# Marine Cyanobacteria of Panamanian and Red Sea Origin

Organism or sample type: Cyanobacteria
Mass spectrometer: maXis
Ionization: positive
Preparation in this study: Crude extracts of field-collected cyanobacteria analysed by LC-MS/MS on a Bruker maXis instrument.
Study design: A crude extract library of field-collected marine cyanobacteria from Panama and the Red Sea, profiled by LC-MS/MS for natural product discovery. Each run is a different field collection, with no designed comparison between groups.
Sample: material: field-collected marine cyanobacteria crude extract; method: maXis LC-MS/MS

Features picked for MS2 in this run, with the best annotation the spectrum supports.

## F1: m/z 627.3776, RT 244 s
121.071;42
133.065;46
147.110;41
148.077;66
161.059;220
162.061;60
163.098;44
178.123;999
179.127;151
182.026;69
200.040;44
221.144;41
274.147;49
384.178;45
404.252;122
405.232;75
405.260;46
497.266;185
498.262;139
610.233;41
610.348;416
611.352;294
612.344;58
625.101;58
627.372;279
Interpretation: The ion is C34H51N4O7+.
Candidates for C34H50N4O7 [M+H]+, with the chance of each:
- COc1ccc(CC(OC(=O)C(Cc2ccc(OC)cc2)N(C)C)C(=O)N(C)C(C(=O)N(C)C(C(N)=O)C(C)C)C(C)C)cc1 30%
- something else 70%
Annotated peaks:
- 627.372 C34H51N4O7+ (precursor)
- 610.348 C34H48N3O7+ loss of NH3
- 404.252 C22H34N3O4+
- 178.123 C11H16NO+
- 161.059 C10H9O2+
- 148.077 C9H10NO+
- 133.065 C9H9O+

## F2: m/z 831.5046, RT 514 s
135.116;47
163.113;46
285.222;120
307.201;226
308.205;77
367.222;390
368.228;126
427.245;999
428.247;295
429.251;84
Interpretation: The ion is C48H72NaO10+. Class: Prenol lipids.
Annotated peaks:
- 367.222 C22H32NaO3+
- 307.201 C20H28NaO+
- 163.113 C11H15O+

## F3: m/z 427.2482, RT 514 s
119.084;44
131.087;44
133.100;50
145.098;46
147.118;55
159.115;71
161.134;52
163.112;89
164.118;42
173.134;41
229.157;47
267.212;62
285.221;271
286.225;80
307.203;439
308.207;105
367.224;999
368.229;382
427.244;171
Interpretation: C24H36NaO5+; most likely C24H36O5 as [M+Na]+. No structure assigned.
Annotated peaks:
- 427.244 C24H36NaO5+ (precursor)
- 367.224 C22H32NaO3+ loss of C2H4O2
- 267.212 C20H27+
- 173.134 C13H17+
- 163.112 C11H15O+
- 161.134 C12H17+
- 147.118 C11H15+
- 131.087 C10H11+

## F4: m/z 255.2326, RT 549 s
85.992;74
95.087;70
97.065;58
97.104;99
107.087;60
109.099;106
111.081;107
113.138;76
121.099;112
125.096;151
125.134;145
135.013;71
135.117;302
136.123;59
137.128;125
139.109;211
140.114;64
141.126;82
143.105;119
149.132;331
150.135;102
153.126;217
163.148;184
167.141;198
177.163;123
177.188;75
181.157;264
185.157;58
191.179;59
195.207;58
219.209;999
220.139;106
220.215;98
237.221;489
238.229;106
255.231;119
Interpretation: The ion is C16H31O2+.
Annotated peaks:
- 255.231 C16H31O2+ (precursor)
- 237.221 C16H29O+ loss of H2O
- 219.209 C16H27+ loss of 2 H2O
- 191.179 C14H23+ loss of C2H8O2
- 181.157 C12H21O+ loss of C4H10O
- 177.163 C13H21+ loss of C3H10O2
- 167.141 C11H19O+ loss of C5H12O
- 153.126 C10H17O+
- 143.105 C8H15O2+
- 141.126 C9H17O+
- 135.117 C10H15+
- 125.134 C9H17+
- 125.096 C8H13O+
- 121.099 C9H13+
- 111.081 C7H11O+
- 107.087 C8H11+
- 97.065 C6H9O+
- 95.087 C7H11+

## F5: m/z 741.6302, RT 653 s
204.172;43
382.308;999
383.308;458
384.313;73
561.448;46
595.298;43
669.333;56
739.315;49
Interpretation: The ion is C48H82N2NaO2+. This ion alone may not settle the call.
Annotated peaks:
- 204.172 C12H23NNa+

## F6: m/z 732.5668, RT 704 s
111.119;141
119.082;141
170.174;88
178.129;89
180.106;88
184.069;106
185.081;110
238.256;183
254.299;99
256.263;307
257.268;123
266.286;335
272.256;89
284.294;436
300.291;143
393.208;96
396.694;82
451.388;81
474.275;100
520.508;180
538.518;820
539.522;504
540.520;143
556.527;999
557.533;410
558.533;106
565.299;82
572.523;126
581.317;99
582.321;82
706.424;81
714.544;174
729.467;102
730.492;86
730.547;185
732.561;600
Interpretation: C40H78NO10+; most likely C40H77NO10 as [M+H]+. No structure assigned. Class: Sphingolipids.
Candidates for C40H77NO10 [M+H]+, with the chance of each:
- CCCCCCCCCCCCCCCC(O)C(COC1OC(C(=O)O)C(O)C(O)C1O)NC(=O)C(O)CCCCCCCCCCCCCC (in silico) 22%
- something else 78%
Annotated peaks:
- 732.561 C40H78NO10+ (precursor)
- 714.544 C40H76NO9+ loss of H2O
- 572.523 C34H70NO5+
- 556.527 C34H70NO4+
- 539.522 C38H67O+
- 538.518 C34H68NO3+
- 520.508 C34H66NO2+
- 300.291 C18H38NO2+
- 284.294 C18H38NO+
- 272.256 C16H34NO2+
- 266.286 C18H36N+
- 256.263 C16H34NO+
- 185.081 C9H13O4+
- 111.119 C8H15+
